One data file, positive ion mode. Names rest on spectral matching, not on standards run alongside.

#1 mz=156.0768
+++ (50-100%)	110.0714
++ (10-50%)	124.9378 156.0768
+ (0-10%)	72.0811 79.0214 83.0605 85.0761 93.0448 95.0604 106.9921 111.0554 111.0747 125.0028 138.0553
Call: [M+H]+ of C6H9N3O2. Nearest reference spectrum histidine, NC(Cc1cnc[nH]1)C(=O)O; the fit is partial, so an isomer is as likely. Class: Organic acids and derivatives > Carboxylic acids and derivatives. It comes off at 0.3 min.
Peaks:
  156.0768 precursor
  110.0714 C5H8N3+ (CH2O2 lost)
  95.0604 C5H7N2+ (CH3NO2 lost)
  93.0448 C5H5N2+ (CH5NO2 lost)
  83.0605 C4H7N2+ (C2H3NO2 lost)

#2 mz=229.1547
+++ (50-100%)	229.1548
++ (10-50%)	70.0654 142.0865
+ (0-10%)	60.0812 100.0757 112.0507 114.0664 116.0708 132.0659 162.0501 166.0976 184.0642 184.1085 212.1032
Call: Composition C11H21N2O3+; not identified further. It comes off at 0.3 min.
Candidates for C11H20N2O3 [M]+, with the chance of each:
  Tmap, CC(C(=O)N1CCCC1C(=O)[O-])[N+](C)(C)C, p=0.11
  other, p=0.89
Peaks:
  229.1548 precursor
  142.0865 C7H12NO2+ (C4H9NO lost)
  132.0659 C5H10NO3+ (C6H11N lost)
  116.0708 C5H10NO2+
  100.0757 C5H10NO+
  70.0654 C4H8N+
  60.0812 C3H10N+

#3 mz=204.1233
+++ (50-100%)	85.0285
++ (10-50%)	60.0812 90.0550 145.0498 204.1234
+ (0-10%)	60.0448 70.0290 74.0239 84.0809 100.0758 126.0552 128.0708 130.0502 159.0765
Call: Composition C9H18NO4+; not identified further. Likely class: Carboxylic acids and derivatives. It comes off at 0.3 min.
Peaks:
  204.1234 precursor
  145.0498 C6H9O4+ (C3H9N lost)
  130.0502 C5H8NO3+ (C4H10O lost)
  128.0708 C6H10NO2+ (C3H8O2 lost)
  126.0552 C6H8NO2+ (C3H10O2 lost)
  100.0758 C5H10NO+
  90.0550 C3H8NO2+
  85.0285 C4H5O2+
  84.0809 C5H10N+
  74.0239 C2H4NO2+
  70.0290 C3H4NO+
  60.0812 C3H10N+
  60.0448 C2H6NO+

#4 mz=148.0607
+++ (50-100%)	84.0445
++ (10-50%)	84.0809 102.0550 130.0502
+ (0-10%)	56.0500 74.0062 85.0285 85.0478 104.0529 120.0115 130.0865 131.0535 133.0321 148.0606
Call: [M+H]+, C5H9NO4, NC(CCC(=O)O)C(=O)O, glutamic acid [level 2]. Class: Organic acids and derivatives > Carboxylic acids and derivatives. It comes off at 0.3 min.
Peaks:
  148.0606 precursor
  130.0502 C5H8NO3+ (H2O lost)
  102.0550 C4H8NO2+ (CH2O2 lost)
  85.0285 C4H5O2+ (CH5NO2 lost)
  84.0445 C4H6NO+ (CH2O2 + H2O lost)
  56.0500 C3H6N+ (C2H4O4 lost)

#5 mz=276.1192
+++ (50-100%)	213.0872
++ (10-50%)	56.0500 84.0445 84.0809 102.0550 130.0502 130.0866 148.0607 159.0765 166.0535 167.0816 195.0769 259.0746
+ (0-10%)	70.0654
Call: Ion C10H18N3O6+, likely [M+H]+ of C10H17N3O6; structure open. It comes off at 0.3 min.
Peaks:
  213.0872 C9H13N2O4+ (CH5NO2 lost)
  195.0769 C9H11N2O3+ (CH7NO3 lost)
  167.0816 C8H11N2O2+
  159.0765 C6H11N2O3+
  148.0607 C5H10NO4+
  130.0866 C6H12NO2+
  130.0502 C5H8NO3+
  102.0550 C4H8NO2+
  84.0809 C5H10N+
  84.0445 C4H6NO+
  70.0654 C4H8N+
  56.0500 C3H6N+

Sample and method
Organism: Mus musculus
Acquired on: Q Exactive
Treatment: mono-colonized with Bifidobacterium longum
Material: feces
Study: Mono-Colonized GF Reporter Mice
Keywords: Germ-free, Mouse
